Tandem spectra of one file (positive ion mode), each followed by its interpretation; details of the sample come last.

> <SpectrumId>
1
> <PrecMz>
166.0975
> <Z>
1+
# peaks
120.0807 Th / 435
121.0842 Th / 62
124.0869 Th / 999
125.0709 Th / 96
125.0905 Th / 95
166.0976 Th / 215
Assigned ions: 125.0709 C6H9N2O+, 124.0869 C6H10N3+. Likely formula C8H11N3O ([M+H]+, ion C8H12N3O+). Likely class: Organonitrogen compounds. It comes off at 1.6 min.
Chance of each structure for C8H11N3O [M+H]+: N-(4,6-dimethylpyrimidin-2-yl)acetamide, CC(=O)Nc1nc(C)cc(C)n1 (21%) | none of these (79%)

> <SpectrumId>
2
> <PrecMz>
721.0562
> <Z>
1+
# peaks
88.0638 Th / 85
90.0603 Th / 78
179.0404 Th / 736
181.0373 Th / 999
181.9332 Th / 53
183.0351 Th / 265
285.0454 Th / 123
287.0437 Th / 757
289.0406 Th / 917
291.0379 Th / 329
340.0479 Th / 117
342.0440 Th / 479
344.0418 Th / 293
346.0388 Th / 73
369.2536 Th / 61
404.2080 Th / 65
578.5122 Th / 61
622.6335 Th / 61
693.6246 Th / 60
Unknown. It comes off at 1.6 min.

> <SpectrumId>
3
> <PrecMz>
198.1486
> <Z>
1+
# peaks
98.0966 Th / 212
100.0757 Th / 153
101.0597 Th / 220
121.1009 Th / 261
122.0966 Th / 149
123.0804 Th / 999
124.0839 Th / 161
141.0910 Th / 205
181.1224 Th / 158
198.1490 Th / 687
The ion is C11H20NO2+. It comes off at 1.7 min.

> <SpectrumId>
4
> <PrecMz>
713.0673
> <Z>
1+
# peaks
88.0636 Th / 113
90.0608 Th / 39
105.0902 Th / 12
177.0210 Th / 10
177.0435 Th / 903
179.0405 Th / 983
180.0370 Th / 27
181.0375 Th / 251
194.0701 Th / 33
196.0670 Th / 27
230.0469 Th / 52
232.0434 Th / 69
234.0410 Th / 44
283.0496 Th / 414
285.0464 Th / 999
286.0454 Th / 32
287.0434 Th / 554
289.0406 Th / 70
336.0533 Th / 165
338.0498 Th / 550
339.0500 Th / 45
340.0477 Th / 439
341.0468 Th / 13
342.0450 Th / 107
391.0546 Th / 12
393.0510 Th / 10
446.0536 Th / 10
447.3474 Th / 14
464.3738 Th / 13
Not annotated. It comes off at 1.8 min.

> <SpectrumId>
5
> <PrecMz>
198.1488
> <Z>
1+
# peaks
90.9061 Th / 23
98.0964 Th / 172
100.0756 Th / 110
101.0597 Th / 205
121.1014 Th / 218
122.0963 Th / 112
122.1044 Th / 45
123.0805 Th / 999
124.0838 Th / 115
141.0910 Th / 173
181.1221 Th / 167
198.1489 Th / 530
The ion is C11H20NO2+. It comes off at 2.0 min.

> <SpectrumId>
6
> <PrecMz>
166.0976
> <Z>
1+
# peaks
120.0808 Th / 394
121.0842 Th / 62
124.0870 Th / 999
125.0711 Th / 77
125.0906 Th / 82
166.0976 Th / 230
Fragments: 125.0711 C6H9N2O+, 124.0870 C6H10N3+. Likely formula C8H11N3O ([M+H]+, ion C8H12N3O+). Likely class: Organonitrogen compounds. It comes off at 2.2 min.
Chance of each structure for C8H11N3O [M+H]+: N-(4,6-dimethylpyrimidin-2-yl)acetamide, CC(=O)Nc1nc(C)cc(C)n1 (21%) | none of these (79%)

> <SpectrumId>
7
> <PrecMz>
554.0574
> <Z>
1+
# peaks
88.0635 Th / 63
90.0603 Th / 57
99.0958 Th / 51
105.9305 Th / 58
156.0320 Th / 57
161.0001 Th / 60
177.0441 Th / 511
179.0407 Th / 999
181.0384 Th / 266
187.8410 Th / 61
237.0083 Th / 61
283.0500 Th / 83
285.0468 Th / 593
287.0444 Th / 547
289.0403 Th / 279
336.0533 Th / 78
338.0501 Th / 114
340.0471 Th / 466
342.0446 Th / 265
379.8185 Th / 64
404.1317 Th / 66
No annotation. It comes off at 2.3 min.

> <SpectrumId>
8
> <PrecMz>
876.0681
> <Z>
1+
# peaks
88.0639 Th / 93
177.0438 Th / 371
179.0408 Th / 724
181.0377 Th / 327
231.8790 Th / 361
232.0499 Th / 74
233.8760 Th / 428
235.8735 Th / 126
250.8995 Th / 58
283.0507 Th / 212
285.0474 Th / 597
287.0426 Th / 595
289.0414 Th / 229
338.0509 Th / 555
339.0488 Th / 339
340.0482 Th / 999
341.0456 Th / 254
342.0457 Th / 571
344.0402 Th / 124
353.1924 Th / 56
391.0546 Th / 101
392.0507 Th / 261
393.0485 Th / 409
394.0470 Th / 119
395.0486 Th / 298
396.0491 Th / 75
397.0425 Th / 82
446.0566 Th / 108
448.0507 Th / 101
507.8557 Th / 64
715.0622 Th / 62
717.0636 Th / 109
No confident match or formula. It comes off at 2.3 min.

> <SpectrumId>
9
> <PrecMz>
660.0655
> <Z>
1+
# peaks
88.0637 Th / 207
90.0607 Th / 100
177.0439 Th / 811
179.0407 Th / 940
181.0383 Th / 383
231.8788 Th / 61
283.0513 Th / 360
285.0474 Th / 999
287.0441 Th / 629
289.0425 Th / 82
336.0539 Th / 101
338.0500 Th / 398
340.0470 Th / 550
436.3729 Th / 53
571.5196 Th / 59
Unassigned. It comes off at 2.4 min.

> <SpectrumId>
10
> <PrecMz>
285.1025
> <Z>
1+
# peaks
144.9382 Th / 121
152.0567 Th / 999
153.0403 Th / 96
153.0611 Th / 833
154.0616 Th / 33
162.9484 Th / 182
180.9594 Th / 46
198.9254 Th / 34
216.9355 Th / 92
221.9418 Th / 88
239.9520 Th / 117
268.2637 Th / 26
No confident match or formula. It comes off at 2.6 min.

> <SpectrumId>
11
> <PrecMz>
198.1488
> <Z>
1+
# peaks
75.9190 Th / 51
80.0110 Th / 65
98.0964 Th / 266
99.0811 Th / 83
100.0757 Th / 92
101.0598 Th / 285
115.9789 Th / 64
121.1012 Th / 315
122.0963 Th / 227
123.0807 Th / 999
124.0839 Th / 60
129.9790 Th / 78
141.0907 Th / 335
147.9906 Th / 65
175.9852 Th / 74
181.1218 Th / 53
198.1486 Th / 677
The ion is C11H20NO2+. It comes off at 2.6 min.

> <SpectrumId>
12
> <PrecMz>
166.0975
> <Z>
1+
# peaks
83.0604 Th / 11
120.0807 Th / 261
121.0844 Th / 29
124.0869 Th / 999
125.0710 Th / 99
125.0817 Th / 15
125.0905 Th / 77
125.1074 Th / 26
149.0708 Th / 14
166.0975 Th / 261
Main product ions: 125.0710 C6H9N2O+, 124.0869 C6H10N3+. Likely formula C8H11N3O ([M+H]+, ion C8H12N3O+). It comes off at 2.7 min.

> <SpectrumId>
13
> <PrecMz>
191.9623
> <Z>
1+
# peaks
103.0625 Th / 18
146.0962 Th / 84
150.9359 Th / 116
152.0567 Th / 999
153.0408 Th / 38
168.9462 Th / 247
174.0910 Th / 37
No annotation. It comes off at 2.8 min.

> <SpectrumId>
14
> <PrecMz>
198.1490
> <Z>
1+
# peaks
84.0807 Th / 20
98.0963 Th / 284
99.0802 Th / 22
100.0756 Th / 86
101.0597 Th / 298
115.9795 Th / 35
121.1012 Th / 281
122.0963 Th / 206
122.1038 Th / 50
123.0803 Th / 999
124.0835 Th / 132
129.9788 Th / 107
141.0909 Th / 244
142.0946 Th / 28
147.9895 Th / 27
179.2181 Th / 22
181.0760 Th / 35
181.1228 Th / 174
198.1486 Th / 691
The ion is C11H20NO2+. It comes off at 2.9 min.

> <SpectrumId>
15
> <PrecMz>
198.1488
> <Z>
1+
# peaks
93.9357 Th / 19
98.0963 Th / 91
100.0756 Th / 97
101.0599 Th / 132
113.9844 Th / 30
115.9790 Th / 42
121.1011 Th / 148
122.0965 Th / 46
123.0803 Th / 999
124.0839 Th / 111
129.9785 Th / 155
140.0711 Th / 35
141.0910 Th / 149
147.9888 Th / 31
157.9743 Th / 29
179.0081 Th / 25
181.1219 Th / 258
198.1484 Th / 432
The ion is C11H20NO2+. It comes off at 3.4 min.

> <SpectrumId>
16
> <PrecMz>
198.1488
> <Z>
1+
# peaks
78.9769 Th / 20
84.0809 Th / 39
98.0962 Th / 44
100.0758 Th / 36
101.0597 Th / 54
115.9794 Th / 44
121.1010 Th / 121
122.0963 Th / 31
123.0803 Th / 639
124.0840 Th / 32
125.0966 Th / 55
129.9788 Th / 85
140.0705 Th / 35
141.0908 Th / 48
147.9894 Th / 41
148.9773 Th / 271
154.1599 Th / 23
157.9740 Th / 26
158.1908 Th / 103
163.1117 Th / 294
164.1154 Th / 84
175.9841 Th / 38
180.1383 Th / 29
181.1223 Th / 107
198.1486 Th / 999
The ion is C11H20NO2+. It comes off at 3.7 min.

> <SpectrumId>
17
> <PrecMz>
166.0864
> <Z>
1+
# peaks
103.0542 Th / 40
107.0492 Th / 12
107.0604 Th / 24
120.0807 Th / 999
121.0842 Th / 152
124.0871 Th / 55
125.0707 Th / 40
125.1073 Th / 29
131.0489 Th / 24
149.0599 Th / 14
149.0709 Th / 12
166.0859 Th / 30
Neutral formula C9H11NO2 ([M+H]+); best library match Phenylalanine, SMILES NC(Cc1ccccc1)C(=O)O. Class: Organic acids and derivatives / Carboxylic acids and derivatives. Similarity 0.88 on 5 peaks. It comes off at 4.2 min.

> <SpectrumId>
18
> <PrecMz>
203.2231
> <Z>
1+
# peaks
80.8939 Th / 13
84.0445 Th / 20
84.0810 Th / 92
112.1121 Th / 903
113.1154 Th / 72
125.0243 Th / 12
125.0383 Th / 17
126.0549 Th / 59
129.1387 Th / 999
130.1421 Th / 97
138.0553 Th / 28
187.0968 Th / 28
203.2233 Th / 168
[M+H]+ of C10H26N4: Spermine, NCCCNCCCCNCCCN, or an isomer much like it. Likely class: Organonitrogen compounds. It comes off at 4.4 min.
Chance of each structure for C10H26N4 [M+H]+: Spermine, NCCCNCCCCNCCCN (47%) | none of these (53%)

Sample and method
Organism or sample type: Homo sapiens
Instrument: Q Exactive
Study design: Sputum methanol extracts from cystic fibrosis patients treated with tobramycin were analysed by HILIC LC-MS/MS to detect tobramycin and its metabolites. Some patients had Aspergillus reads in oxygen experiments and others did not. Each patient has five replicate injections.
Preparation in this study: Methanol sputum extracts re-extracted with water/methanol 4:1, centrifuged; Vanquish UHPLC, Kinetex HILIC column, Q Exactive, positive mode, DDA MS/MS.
Run details: material: sputum; treatment: tobramycin; extract: methanol, then water/methanol 4:1; aspergillus reads: absent; method: HILIC positive DDA Q Exactive; clinical group: cystic fibrosis
Study: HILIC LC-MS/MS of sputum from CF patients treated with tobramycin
Keywords: Cystic fibrosis, HILIC, Sputum
